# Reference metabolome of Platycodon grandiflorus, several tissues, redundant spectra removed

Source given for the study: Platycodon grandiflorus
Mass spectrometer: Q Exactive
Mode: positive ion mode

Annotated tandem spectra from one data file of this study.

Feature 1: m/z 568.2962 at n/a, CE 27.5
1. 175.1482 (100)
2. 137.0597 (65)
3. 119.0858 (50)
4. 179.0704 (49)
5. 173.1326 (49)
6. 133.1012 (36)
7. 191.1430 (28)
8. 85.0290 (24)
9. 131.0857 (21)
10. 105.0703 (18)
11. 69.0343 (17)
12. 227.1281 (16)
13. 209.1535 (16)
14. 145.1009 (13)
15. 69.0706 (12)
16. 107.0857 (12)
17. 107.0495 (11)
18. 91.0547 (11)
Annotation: C25H46NO13+; most likely C25H42O13 as [M+NH4]+. No structure assigned.
Peak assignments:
- 69.0343 = C4H5O+
- 69.0706 = C5H9+
- 85.0290 = C4H5O2+
- 91.0547 = C7H7+
- 105.0703 = C8H9+
- 107.0495 = C7H7O+
- 107.0857 = C8H11+
- 119.0858 = C9H11+
- 131.0857 = C10H11+
- 133.1012 = C10H13+
- 137.0597 = C8H9O2+
- 145.1009 = C11H13+
- 173.1326 = C13H17+
- 175.1482 = C13H19+
- 179.0704 = C10H11O3+
- 191.1430 = C13H19O+
- 209.1535 = C13H21O2+
- 227.1281 = C12H19O4+

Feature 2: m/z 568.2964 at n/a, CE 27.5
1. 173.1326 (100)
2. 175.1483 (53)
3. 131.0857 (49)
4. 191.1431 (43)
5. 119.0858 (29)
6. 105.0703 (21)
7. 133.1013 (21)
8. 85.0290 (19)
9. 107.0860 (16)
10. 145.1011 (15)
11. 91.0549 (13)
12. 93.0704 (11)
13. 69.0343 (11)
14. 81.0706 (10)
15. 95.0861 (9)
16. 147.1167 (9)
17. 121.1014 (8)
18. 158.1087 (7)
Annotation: C25H46NO13+; most likely C25H42O13 as [M+NH4]+. No structure assigned.
Peak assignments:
- 69.0343 = C4H5O+
- 81.0706 = C6H9+
- 85.0290 = C4H5O2+
- 91.0549 = C7H7+
- 93.0704 = C7H9+
- 95.0861 = C7H11+
- 105.0703 = C8H9+
- 107.0860 = C8H11+
- 119.0858 = C9H11+
- 121.1014 = C9H13+
- 131.0857 = C10H11+
- 133.1013 = C10H13+
- 145.1011 = C11H13+
- 147.1167 = C11H15+
- 173.1326 = C13H17+
- 175.1483 = C13H19+
- 191.1431 = C13H19O+

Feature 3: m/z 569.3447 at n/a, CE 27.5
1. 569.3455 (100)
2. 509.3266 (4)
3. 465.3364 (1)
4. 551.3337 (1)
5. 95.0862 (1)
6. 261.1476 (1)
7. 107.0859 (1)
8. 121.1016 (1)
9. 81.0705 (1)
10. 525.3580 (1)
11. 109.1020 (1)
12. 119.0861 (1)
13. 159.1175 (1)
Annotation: C32H50NaO7+; most likely C32H50O7 as [M+Na]+. No structure assigned.
Peak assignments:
- 81.0705 = C6H9+
- 95.0862 = C7H11+
- 107.0859 = C8H11+
- 109.1020 = C8H13+
- 119.0861 = C9H11+
- 121.1016 = C9H13+
- 159.1175 = C12H15+
- 261.1476 = C14H22NaO3+
- 525.3580 = C31H50NaO5+ (loss of CO2)
- 569.3455 = C32H50NaO7+ precursor

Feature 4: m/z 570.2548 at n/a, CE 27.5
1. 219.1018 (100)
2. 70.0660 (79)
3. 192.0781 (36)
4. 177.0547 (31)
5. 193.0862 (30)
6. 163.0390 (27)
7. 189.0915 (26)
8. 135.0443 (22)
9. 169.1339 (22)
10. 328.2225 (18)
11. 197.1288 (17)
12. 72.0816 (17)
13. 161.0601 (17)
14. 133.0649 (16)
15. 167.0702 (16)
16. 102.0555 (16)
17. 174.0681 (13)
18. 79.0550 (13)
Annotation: Ion formula C27H40NO12+; adduct and structure open.
Peak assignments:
- 79.0550 = C6H7+
- 133.0649 = C9H9O+
- 135.0443 = C8H7O2+
- 161.0601 = C10H9O2+
- 163.0390 = C9H7O3+
- 167.0702 = C9H11O3+
- 174.0681 = C11H10O2+•
- 177.0547 = C10H9O3+
- 189.0915 = C12H13O2+
- 192.0781 = C11H12O3+•
- 193.0862 = C11H13O3+
- 219.1018 = C13H15O3+

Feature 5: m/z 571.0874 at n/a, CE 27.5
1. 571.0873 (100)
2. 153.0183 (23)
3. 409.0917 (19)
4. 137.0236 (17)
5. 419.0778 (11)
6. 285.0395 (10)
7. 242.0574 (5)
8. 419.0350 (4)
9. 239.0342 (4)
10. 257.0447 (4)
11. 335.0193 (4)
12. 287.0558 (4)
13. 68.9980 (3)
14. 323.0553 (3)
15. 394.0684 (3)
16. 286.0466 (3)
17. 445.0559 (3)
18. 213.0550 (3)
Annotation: C30H19O12+; most likely C30H18O12 as [M+H]+. No structure assigned.
Peak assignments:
- 68.9980 = C3HO2+
- 137.0236 = C7H5O3+
- 153.0183 = C7H5O4+
- 213.0550 = C13H9O3+
- 242.0574 = C14H10O4+•
- 257.0447 = C14H9O5+
- 285.0395 = C15H9O6+
- 287.0558 = C15H11O6+
- 323.0553 = C18H11O6+
- 394.0684 = C21H14O8+•
- 419.0778 = C23H15O8+
- 445.0559 = C24H13O9+
- 571.0873 = C30H19O12+ precursor

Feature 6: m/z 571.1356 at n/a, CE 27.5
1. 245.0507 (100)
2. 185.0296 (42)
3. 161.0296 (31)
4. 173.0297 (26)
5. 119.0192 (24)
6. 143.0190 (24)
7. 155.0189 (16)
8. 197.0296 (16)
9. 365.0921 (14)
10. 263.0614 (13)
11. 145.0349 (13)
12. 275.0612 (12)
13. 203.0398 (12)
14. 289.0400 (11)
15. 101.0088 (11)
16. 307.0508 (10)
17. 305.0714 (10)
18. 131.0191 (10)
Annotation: Unknown.

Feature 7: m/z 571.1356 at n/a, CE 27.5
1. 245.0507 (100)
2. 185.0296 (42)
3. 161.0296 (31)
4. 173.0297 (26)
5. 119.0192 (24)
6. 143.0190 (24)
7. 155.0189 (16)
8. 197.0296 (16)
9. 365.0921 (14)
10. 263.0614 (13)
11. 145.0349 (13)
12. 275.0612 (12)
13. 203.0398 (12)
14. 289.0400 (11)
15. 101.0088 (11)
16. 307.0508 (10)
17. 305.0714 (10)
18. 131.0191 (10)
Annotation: Not annotated.

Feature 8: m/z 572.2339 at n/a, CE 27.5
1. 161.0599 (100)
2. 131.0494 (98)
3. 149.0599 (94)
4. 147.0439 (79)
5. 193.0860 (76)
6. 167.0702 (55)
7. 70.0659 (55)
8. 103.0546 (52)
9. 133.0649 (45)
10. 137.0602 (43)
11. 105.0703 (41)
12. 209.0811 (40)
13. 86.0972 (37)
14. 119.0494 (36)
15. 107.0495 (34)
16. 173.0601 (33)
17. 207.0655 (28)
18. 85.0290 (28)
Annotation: Ion formula C26H38NO13+; adduct and structure open.
Peak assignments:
- 85.0290 = C4H5O2+
- 103.0546 = C8H7+
- 105.0703 = C8H9+
- 107.0495 = C7H7O+
- 119.0494 = C8H7O+
- 131.0494 = C9H7O+
- 133.0649 = C9H9O+
- 137.0602 = C8H9O2+
- 147.0439 = C9H7O2+
- 149.0599 = C9H9O2+
- 161.0599 = C10H9O2+
- 167.0702 = C9H11O3+
- 173.0601 = C11H9O2+
- 193.0860 = C11H13O3+
- 207.0655 = C11H11O4+
- 209.0811 = C11H13O4+
